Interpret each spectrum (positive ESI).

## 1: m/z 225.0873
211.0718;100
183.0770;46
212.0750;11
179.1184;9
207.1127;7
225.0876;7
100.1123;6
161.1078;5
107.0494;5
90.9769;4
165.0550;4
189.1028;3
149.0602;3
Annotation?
Likely formula C10H12N2O4 ([M+H]+, ion C10H13N2O4+). Eluted at 2.2 min.
Peaks: 107.0494 = C7H7O+; 183.0770 = C8H11N2O3+ (loss of C2H2O); 211.0718 = C9H11N2O4+ (loss of CH2); 225.0876 = C10H13N2O4+ precursor

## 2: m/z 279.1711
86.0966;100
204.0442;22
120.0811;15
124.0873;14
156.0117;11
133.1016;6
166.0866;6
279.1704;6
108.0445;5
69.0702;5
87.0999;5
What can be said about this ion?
Likely formula C15H22N2O3 ([M+H]+, ion C15H23N2O3+). Eluted at 2.5 min.
Peaks: 69.0702 = C5H9+; 86.0966 = C5H12N+; 108.0445 = C6H6NO+; 120.0811 = C8H10N+; 133.1016 = C10H13+; 166.0866 = C9H12NO2+; 279.1704 = C15H23N2O3+ precursor
Possible structures for C15H22N2O3 [M+H]+ (probability): H-Ile-Phe, CCC(C)C(N)C(=O)NC(Cc1ccccc1)C(=O)O (0.16); H-Leu-Phe-OH, CC(C)CC(N)C(=O)NC(Cc1ccccc1)C(=O)O (0.12); other (0.72)

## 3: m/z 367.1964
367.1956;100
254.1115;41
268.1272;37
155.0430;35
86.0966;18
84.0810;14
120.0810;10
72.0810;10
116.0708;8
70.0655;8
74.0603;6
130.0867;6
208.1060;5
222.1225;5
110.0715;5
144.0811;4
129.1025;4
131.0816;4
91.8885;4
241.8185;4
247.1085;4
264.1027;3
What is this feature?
Likely formula C15H28N4O5 ([M+Na]+, ion C15H28N4NaO5+). Eluted at 2.1 min.
Peaks: 70.0655 = C4H8N+; 72.0810 = C4H10N+; 74.0603 = C3H8NO+; 84.0810 = C5H10N+; 86.0966 = C5H12N+; 110.0715 = C5H8N3+; 116.0708 = C5H10NO2+; 120.0810 = C8H10N+; 129.1025 = C6H13N2O+; 130.0867 = C6H12NO2+; 131.0816 = C5H11N2O2+; 144.0811 = C10H10N+; 155.0430 = C4H8N2NaO3+; 208.1060 = C8H15N3NaO2+; 222.1225 = C9H17N3NaO2+; 247.1085 = C13H15N2O3+; 254.1115 = C9H17N3NaO4+; 268.1272 = C10H19N3NaO4+ (loss of C5H9NO); 367.1956 = C15H28N4NaO5+ precursor

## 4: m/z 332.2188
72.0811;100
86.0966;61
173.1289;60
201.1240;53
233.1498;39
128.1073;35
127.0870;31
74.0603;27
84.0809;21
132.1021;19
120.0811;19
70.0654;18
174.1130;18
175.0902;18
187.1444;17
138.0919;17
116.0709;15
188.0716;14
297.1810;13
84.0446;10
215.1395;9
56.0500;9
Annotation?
Likely formula C15H29N3O5 ([M+H]+, ion C15H30N3O5+). Eluted at 2.3 min.
Peaks: 56.0500 = C3H6N+; 70.0654 = C4H8N+; 72.0811 = C4H10N+; 74.0603 = C3H8NO+; 84.0446 = C4H6NO+; 84.0809 = C5H10N+; 86.0966 = C5H12N+; 116.0709 = C5H10NO2+; 120.0811 = C8H10N+; 127.0870 = C6H11N2O+; 128.1073 = C7H14NO+; 132.1021 = C6H14NO2+; 138.0919 = C8H12NO+; 173.1289 = C8H17N2O2+; 174.1130 = C8H16NO3+; 187.1444 = C9H19N2O2+; 201.1240 = C9H17N2O3+; 215.1395 = C10H19N2O3+; 233.1498 = C10H21N2O4+ (loss of C5H9NO); 297.1810 = C15H25N2O4+ (loss of H2O + NH3)
Possible structures for C15H29N3O5 [M+H]+ (probability): Val-Thr-Leu, CC(C)CC(NC(=O)C(NC(=O)C(N)C(C)C)C(C)O)C(=O)O (0.13); Val-Thr-Ile, CCC(C)C(NC(=O)C(NC(=O)C(N)C(C)C)C(C)O)C(=O)O (0.05); other (0.82)

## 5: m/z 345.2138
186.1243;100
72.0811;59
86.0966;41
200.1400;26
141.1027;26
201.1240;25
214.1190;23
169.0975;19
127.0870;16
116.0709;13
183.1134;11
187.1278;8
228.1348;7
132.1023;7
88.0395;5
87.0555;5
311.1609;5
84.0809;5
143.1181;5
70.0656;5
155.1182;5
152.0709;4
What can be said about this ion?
Likely formula C15H28N4O5 ([M+H]+, ion C15H29N4O5+). Eluted at 2.1 min.
Peaks: 70.0656 = C4H8N+; 72.0811 = C4H10N+; 84.0809 = C5H10N+; 86.0966 = C5H12N+; 87.0555 = C3H7N2O+; 88.0395 = C3H6NO2+; 116.0709 = C5H10NO2+; 127.0870 = C6H11N2O+; 132.1023 = C6H14NO2+; 141.1027 = C7H13N2O+; 143.1181 = C7H15N2O+; 152.0709 = C8H10NO2+; 155.1182 = C8H15N2O+; 169.0975 = C8H13N2O2+; 183.1134 = C9H15N2O2+; 186.1243 = C8H16N3O2+; 200.1400 = C9H18N3O2+; 201.1240 = C9H17N2O3+; 214.1190 = C9H16N3O3+; 228.1348 = C10H18N3O3+

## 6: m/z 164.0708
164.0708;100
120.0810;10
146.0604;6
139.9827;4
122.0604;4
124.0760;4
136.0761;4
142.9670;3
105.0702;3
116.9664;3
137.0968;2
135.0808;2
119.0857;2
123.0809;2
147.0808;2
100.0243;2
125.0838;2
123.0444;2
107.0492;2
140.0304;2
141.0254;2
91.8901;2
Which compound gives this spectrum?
Ion formula C9H10NO2+; adduct and structure open. May be an in-source fragment. Eluted at 2.3 min.
Peaks: 105.0702 = C8H9+ (loss of CHNO2); 107.0492 = C7H7O+ (loss of C2H3NO); 120.0810 = C8H10N+ (loss of CO2); 122.0604 = C7H8NO+ (loss of C2H2O); 123.0444 = C7H7O2+ (loss of C2H3N); 136.0761 = C8H10NO+ (loss of CO); 146.0604 = C9H8NO+ (loss of H2O); 164.0708 = C9H10NO2+ precursor

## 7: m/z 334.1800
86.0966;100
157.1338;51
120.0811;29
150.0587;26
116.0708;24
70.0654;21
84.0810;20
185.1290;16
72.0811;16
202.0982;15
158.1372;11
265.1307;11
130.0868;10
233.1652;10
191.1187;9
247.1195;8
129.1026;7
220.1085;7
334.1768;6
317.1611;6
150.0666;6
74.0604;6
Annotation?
Likely formula C14H27N3O4S ([M+H]+, ion C14H28N3O4S+). Eluted at 2.2 min.
Peaks: 70.0654 = C4H8N+; 72.0811 = C4H10N+; 74.0604 = C3H8NO+; 84.0810 = C5H10N+; 86.0966 = C5H12N+; 116.0708 = C5H10NO2+; 120.0811 = C8H10N+; 129.1026 = C6H13N2O+; 130.0868 = C6H12NO2+; 150.0587 = C5H12NO2S+; 150.0666 = C7H8N3O+; 157.1338 = C8H17N2O+; 185.1290 = C9H17N2O2+; 191.1187 = C11H15N2O+; 202.0982 = C11H12N3O+; 220.1085 = C11H14N3O2+; 233.1652 = C14H21N2O+; 334.1768 = C14H28N3O4S+ precursor

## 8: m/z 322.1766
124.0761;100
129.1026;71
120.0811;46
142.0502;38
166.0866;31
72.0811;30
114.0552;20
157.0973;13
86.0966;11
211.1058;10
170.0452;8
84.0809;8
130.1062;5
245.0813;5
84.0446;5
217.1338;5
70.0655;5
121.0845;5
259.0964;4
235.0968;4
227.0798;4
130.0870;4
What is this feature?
Likely formula C16H23N3O4 ([M+H]+, ion C16H24N3O4+). Eluted at 2.5 min.
Peaks: 70.0655 = C4H8N+; 72.0811 = C4H10N+; 84.0446 = C4H6NO+; 84.0809 = C5H10N+; 86.0966 = C5H12N+; 114.0552 = C5H8NO2+; 120.0811 = C8H10N+; 124.0761 = C7H10NO+; 129.1026 = C6H13N2O+; 142.0502 = C6H8NO3+; 157.0973 = C7H13N2O2+; 166.0866 = C9H12NO2+; 170.0452 = C7H8NO4+; 217.1338 = C13H17N2O+; 235.0968 = C13H15O4+ (loss of C3H9N3)

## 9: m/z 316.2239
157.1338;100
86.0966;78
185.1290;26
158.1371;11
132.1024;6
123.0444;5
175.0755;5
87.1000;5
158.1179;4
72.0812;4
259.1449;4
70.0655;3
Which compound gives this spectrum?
Likely formula C15H29N3O4 ([M+H]+, ion C15H30N3O4+). Eluted at 2.5 min.
Peaks: 86.0966 = C5H12N+; 123.0444 = C7H7O2+; 132.1024 = C6H14NO2+; 157.1338 = C8H17N2O+; 158.1179 = C8H16NO2+; 185.1290 = C9H17N2O2+
Possible structures for C15H29N3O4 [M+H]+ (probability): Ala-Ile-Ile, CCC(C)C(NC(=O)C(NC(=O)C(C)N)C(C)CC)C(=O)O (0.08); Ala-Ile-Leu, CCC(C)C(NC(=O)C(C)N)C(=O)NC(CC(C)C)C(=O)O (0.06); Ala-Leu-Ile, CCC(C)C(NC(=O)C(CC(C)C)NC(=O)C(C)N)C(=O)O (0.05); Ala-Leu-Leu, CC(C)CC(NC(=O)C(CC(C)C)NC(=O)C(C)N)C(=O)O (0.03); other (0.78)

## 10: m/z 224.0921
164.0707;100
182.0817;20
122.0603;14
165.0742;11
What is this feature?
Ion formula C11H14NO4+; adduct and structure open. Eluted at 2.3 min.
Peaks: 122.0603 = C7H8NO+; 164.0707 = C9H10NO2+ (loss of C2H4O2); 182.0817 = C9H12NO3+ (loss of C2H2O)

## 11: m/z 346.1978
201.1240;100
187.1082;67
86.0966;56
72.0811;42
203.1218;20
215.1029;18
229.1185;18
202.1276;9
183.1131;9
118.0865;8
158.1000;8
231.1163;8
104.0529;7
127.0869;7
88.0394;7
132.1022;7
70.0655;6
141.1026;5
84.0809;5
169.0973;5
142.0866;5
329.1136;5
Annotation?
Likely formula C15H27N3O6 ([M+H]+, ion C15H28N3O6+). Eluted at 2.2 min.
Peaks: 70.0655 = C4H8N+; 72.0811 = C4H10N+; 84.0809 = C5H10N+; 86.0966 = C5H12N+; 88.0394 = C3H6NO2+; 118.0865 = C5H12NO2+; 127.0869 = C6H11N2O+; 132.1022 = C6H14NO2+; 141.1026 = C7H13N2O+; 142.0866 = C7H12NO2+; 169.0973 = C8H13N2O2+; 183.1131 = C9H15N2O2+; 187.1082 = C8H15N2O3+; 201.1240 = C9H17N2O3+; 215.1029 = C9H15N2O4+; 229.1185 = C10H17N2O4+
Possible structures for C15H27N3O6 [M+H]+ (probability): Val-Asp-Ile, CCC(C)C(NC(=O)C(CC(=O)O)NC(=O)C(N)C(C)C)C(=O)O (0.09); Val-Asp-Leu, CC(C)CC(NC(=O)C(CC(=O)O)NC(=O)C(N)C(C)C)C(=O)O (0.07); other (0.84)

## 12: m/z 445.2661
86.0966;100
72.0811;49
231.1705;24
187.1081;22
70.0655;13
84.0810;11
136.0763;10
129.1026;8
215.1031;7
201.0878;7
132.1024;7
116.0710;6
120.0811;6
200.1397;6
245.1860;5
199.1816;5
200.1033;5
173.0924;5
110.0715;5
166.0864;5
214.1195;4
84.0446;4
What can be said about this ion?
Likely formula C20H36N4O7 ([M+H]+, ion C20H37N4O7+). Eluted at 2.6 min.
Peaks: 70.0655 = C4H8N+; 72.0811 = C4H10N+; 84.0446 = C4H6NO+; 84.0810 = C5H10N+; 86.0966 = C5H12N+; 110.0715 = C5H8N3+; 116.0710 = C5H10NO2+; 120.0811 = C8H10N+; 129.1026 = C6H13N2O+; 132.1024 = C6H14NO2+; 136.0763 = C8H10NO+; 166.0864 = C9H12NO2+; 173.0924 = C7H13N2O3+; 187.1081 = C8H15N2O3+; 199.1816 = C11H23N2O+; 200.1033 = C8H14N3O3+; 200.1397 = C9H18N3O2+; 201.0878 = C8H13N2O4+; 214.1195 = C9H16N3O3+; 215.1031 = C9H15N2O4+; 231.1705 = C11H23N2O3+; 245.1860 = C12H25N2O3+

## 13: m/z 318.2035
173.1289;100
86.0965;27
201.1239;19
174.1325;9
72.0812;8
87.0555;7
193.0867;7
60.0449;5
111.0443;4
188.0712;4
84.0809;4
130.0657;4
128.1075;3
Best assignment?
Likely formula C14H27N3O5 ([M+H]+, ion C14H28N3O5+). Class: Carboxylic acids and derivatives. Eluted at 1.9 min.
Peaks: 60.0449 = C2H6NO+; 72.0812 = C4H10N+; 86.0965 = C5H12N+; 87.0555 = C3H7N2O+; 111.0443 = C6H7O2+; 173.1289 = C8H17N2O2+; 193.0867 = C11H13O3+; 201.1239 = C9H17N2O3+
Possible structures for C14H27N3O5 [M+H]+ (probability): Ser-Ile-Val, CCC(C)C(NC(=O)C(N)CO)C(=O)NC(C(=O)O)C(C)C (0.35); Ser-Leu-Val, CC(C)CC(NC(=O)C(N)CO)C(=O)NC(C(=O)O)C(C)C (0.11); other (0.54)

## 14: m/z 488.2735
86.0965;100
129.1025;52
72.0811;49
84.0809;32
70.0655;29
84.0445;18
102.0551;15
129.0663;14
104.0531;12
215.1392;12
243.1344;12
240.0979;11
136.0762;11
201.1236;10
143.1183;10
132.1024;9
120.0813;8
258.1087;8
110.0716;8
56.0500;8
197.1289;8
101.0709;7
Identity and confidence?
Likely formula C21H37N5O8 ([M+H]+, ion C21H38N5O8+). Eluted at 2.3 min.
Peaks: 56.0500 = C3H6N+; 70.0655 = C4H8N+; 72.0811 = C4H10N+; 84.0445 = C4H6NO+; 84.0809 = C5H10N+; 86.0965 = C5H12N+; 101.0709 = C4H9N2O+; 102.0551 = C4H8NO2+; 110.0716 = C5H8N3+; 120.0813 = C8H10N+; 129.0663 = C5H9N2O2+; 129.1025 = C6H13N2O+; 132.1024 = C6H14NO2+; 136.0762 = C8H10NO+; 143.1183 = C7H15N2O+; 197.1289 = C10H17N2O2+; 201.1236 = C9H17N2O3+; 215.1392 = C10H19N2O3+; 240.0979 = C10H14N3O4+; 243.1344 = C11H19N2O4+; 258.1087 = C10H16N3O5+

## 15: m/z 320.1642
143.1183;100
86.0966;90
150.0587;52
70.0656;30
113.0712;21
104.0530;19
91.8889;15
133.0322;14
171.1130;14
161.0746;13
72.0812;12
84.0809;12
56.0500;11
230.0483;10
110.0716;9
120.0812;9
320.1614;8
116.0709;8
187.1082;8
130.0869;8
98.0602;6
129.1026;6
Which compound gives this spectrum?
Likely formula C13H25N3O4S ([M+H]+, ion C13H26N3O4S+). Eluted at 2.2 min.
Peaks: 56.0500 = C3H6N+; 70.0656 = C4H8N+; 72.0812 = C4H10N+; 84.0809 = C5H10N+; 86.0966 = C5H12N+; 98.0602 = C5H8NO+; 104.0530 = C4H10NS+; 110.0716 = C5H8N3+; 113.0712 = C5H9N2O+; 116.0709 = C5H10NO2+; 120.0812 = C8H10N+; 129.1026 = C6H13N2O+; 130.0869 = C6H12NO2+; 133.0322 = C5H9O2S+; 143.1183 = C7H15N2O+; 150.0587 = C5H12NO2S+; 161.0746 = C6H13N2OS+; 171.1130 = C8H15N2O2+; 187.1082 = C8H15N2O3+; 320.1614 = C13H26N3O4S+ precursor
Possible structures for C13H25N3O4S [M+H]+ (probability): Gly-Leu-Met, CSCCC(NC(=O)C(CC(C)C)NC(=O)CN)C(=O)O (0.21); Gly-Ile-Met, CCC(C)C(NC(=O)CN)C(=O)NC(CCSC)C(=O)O (0.04); other (0.75)

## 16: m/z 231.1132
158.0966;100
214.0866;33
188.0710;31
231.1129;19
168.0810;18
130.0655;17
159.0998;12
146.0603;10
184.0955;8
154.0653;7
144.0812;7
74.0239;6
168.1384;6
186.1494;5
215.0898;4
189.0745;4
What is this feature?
Neutral formula C13H14N2O2 ([M+H]+); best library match Tetrahydroharman-3-carboxylic acid, SMILES c12c([nH]c3ccccc13)C(C)NC(C(=O)O)C2. Regioisomers cannot be ruled out by MS2. Eluted at 2.3 min.
Peaks: 74.0239 = C2H4NO2+; 130.0655 = C9H8N+ indolylmethyl (quinolinium); 144.0812 = C10H10N+ (loss of C3H5NO2); 146.0603 = C9H8NO+ (loss of C4H7NO); 154.0653 = C11H8N+ (loss of C2H7NO2); 158.0966 = C11H12N+ (loss of C2H3NO2); 168.0810 = C12H10N+ (loss of CH5NO2); 188.0710 = C11H10NO2+ (loss of C2H5N); 214.0866 = C13H12NO2+ (loss of NH3); 231.1129 = C13H15N2O2+ precursor

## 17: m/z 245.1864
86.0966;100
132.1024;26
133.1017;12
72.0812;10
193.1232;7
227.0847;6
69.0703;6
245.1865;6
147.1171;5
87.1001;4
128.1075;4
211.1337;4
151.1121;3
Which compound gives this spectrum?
Likely formula C12H24N2O3 ([M+H]+, ion C12H25N2O3+). Eluted at 2.5 min.
Peaks: 69.0703 = C5H9+; 72.0812 = C4H10N+; 86.0966 = C5H12N+; 132.1024 = C6H14NO2+; 133.1017 = C10H13+; 147.1171 = C11H15+ (loss of CH10N2O3); 245.1865 = C12H25N2O3+ precursor
Possible structures for C12H24N2O3 [M+H]+ (probability): Isoleucylisoleucine, CCC(C)C(N)C(=O)NC(C(=O)O)C(C)CC (0.06); Leucylleucine, CC(C)CC(N)C(=O)NC(CC(C)C)C(=O)O (0.05); H-Leu-Ile-OH, CCC(C)C(NC(=O)C(N)CC(C)C)C(=O)O (0.05); H-Ile-Leu-OH, CCC(C)C(N)C(=O)NC(CC(C)C)C(=O)O (0.04); other (0.80)

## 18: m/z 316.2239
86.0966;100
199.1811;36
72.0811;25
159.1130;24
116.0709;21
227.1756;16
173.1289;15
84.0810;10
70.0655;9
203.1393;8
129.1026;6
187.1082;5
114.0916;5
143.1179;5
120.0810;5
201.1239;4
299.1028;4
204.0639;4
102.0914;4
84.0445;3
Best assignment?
Likely formula C15H29N3O4 ([M+H]+, ion C15H30N3O4+). Eluted at 2.0 min.
Peaks: 70.0655 = C4H8N+; 72.0811 = C4H10N+; 84.0810 = C5H10N+; 86.0966 = C5H12N+; 114.0916 = C6H12NO+; 116.0709 = C5H10NO2+; 120.0810 = C8H10N+; 129.1026 = C6H13N2O+; 143.1179 = C7H15N2O+; 159.1130 = C7H15N2O2+; 173.1289 = C8H17N2O2+; 187.1082 = C8H15N2O3+; 199.1811 = C11H23N2O+; 203.1393 = C9H19N2O3+; 227.1756 = C12H23N2O2+ (loss of C3H7NO2)

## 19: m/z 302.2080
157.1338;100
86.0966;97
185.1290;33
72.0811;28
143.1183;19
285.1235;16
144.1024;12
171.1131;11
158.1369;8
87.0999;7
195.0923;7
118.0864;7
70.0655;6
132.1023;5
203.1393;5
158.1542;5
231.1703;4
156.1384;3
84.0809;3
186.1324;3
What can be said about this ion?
Likely formula C14H27N3O4 ([M+H]+, ion C14H28N3O4+). Eluted at 2.2 min.
Peaks: 70.0655 = C4H8N+; 72.0811 = C4H10N+; 86.0966 = C5H12N+; 118.0864 = C5H12NO2+; 132.1023 = C6H14NO2+; 143.1183 = C7H15N2O+; 144.1024 = C7H14NO2+; 157.1338 = C8H17N2O+; 158.1542 = C9H20NO+; 171.1131 = C8H15N2O2+; 185.1290 = C9H17N2O2+; 203.1393 = C9H19N2O3+ (loss of C5H9NO); 231.1703 = C11H23N2O3+ (loss of C3H5NO)

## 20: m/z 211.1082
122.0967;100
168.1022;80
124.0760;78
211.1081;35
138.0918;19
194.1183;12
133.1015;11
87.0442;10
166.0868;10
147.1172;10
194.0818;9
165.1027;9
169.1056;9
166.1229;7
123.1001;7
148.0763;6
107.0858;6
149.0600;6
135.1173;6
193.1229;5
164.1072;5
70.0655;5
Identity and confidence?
Likely formula C10H14N2O3 ([M+H]+, ion C10H15N2O3+). Eluted at 2.6 min.
Peaks: 70.0655 = C4H8N+; 87.0442 = C4H7O2+; 107.0858 = C8H11+; 122.0967 = C8H12N+ (loss of C2H3NO3); 124.0760 = C7H10NO+ (loss of C3H5NO2); 138.0918 = C8H12NO+ (loss of C2H3NO2); 148.0763 = C9H10NO+ (loss of CH5NO2); 149.0600 = C9H9O2+ (loss of CH6N2O); 165.1027 = C9H13N2O+ (loss of CH2O2); 166.0868 = C9H12NO2+ (loss of CH3NO); 168.1022 = C9H14NO2+ (loss of HNCO); 194.0818 = C10H12NO3+ (loss of NH3); 211.1081 = C10H15N2O3+ precursor

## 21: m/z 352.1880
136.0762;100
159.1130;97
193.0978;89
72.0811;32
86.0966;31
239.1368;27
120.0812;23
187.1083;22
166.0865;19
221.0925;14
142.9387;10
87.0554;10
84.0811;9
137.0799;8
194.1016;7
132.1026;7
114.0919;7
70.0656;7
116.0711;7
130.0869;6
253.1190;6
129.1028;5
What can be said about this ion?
Likely formula C17H25N3O5 ([M+H]+, ion C17H26N3O5+). Eluted at 2.4 min.
Peaks: 70.0656 = C4H8N+; 72.0811 = C4H10N+; 84.0811 = C5H10N+; 86.0966 = C5H12N+; 87.0554 = C3H7N2O+; 114.0919 = C6H12NO+; 116.0711 = C5H10NO2+; 120.0812 = C8H10N+; 129.1028 = C6H13N2O+; 130.0869 = C6H12NO2+; 132.1026 = C6H14NO2+; 136.0762 = C8H10NO+; 159.1130 = C7H15N2O2+; 166.0865 = C9H12NO2+; 187.1083 = C8H15N2O3+; 193.0978 = C10H13N2O2+; 221.0925 = C11H13N2O3+; 253.1190 = C12H17N2O4+ (loss of C5H9NO)
Possible structures for C17H25N3O5 [M+H]+ (probability): Gly-Tyr-Ile, CCC(C)C(NC(=O)C(Cc1ccc(O)cc1)NC(=O)CN)C(=O)O (0.11); Gly-Tyr-Leu, CC(C)CC(NC(=O)C(Cc1ccc(O)cc1)NC(=O)CN)C(=O)O (0.10); other (0.79)

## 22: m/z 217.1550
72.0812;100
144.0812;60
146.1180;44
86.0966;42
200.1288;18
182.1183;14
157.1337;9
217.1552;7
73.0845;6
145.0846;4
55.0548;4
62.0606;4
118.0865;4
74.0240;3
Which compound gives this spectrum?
Likely formula C10H20N2O3 ([M+H]+, ion C10H21N2O3+). Eluted at 2.0 min.
Peaks: 72.0812 = C4H10N+; 86.0966 = C5H12N+; 146.1180 = C7H16NO2+ (loss of C3H5NO); 157.1337 = C8H17N2O+ (loss of C2H4O2); 182.1183 = C10H16NO2+ (loss of H2O + NH3); 200.1288 = C10H18NO3+ (loss of NH3); 217.1552 = C10H21N2O3+ precursor
Possible structures for C10H20N2O3 [M+H]+ (probability): Valylvaline, CC(C)C(N)C(=O)NC(C(=O)O)C(C)C (0.17); other (0.83)

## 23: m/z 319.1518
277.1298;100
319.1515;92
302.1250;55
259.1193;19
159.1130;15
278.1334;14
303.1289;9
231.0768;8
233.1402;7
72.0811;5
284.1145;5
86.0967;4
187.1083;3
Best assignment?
Best ion formula, uncertain: C14H19N6O3+. Eluted at 2.0 min.
Peaks: 72.0811 = C4H10N+; 86.0967 = C5H12N+; 159.1130 = C7H15N2O2+; 231.0768 = C12H11N2O3+ (loss of C2H8N4); 233.1402 = C12H17N4O+ (loss of C2H2N2O2); 259.1193 = C13H15N4O2+ (loss of CH4N2O); 277.1298 = C13H17N4O3+ (loss of CH2N2); 284.1145 = C14H14N5O2+ (loss of H2O + NH3); 302.1250 = C14H16N5O3+ (loss of NH3); 319.1515 = C14H19N6O3+ precursor

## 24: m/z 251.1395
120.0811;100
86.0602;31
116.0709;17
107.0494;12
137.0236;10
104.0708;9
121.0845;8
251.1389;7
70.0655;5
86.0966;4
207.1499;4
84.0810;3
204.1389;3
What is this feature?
Likely formula C13H18N2O3 ([M+H]+, ion C13H19N2O3+). Eluted at 2.2 min.
Peaks: 70.0655 = C4H8N+; 86.0602 = C4H8NO+; 86.0966 = C5H12N+; 104.0708 = C4H10NO2+; 107.0494 = C7H7O+; 116.0709 = C5H10NO2+; 120.0811 = C8H10N+; 137.0236 = C7H5O3+; 251.1389 = C13H19N2O3+ precursor

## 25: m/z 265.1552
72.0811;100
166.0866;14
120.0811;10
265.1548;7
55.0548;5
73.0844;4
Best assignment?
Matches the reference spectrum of Valylphenylalanine. Formula C14H20N2O3, ion [M+H]+, structure CC(C)C(N)C(=O)NC(Cc1ccccc1)C(=O)O. Eluted at 2.0 min.
Peaks: 55.0548 = C4H7+; 72.0811 = C4H10N+ valine immonium; 120.0811 = C8H10N+ phenylalanine immonium; 166.0866 = C9H12NO2+ (loss of C5H9NO); 265.1548 = C14H21N2O3+ precursor

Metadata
Organism: Homo sapiens
Acquired on: Q Exactive
Preparation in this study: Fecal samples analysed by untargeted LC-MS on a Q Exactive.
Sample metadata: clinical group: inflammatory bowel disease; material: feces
Project: IBD Stool Samples Metabolomics
Keywords: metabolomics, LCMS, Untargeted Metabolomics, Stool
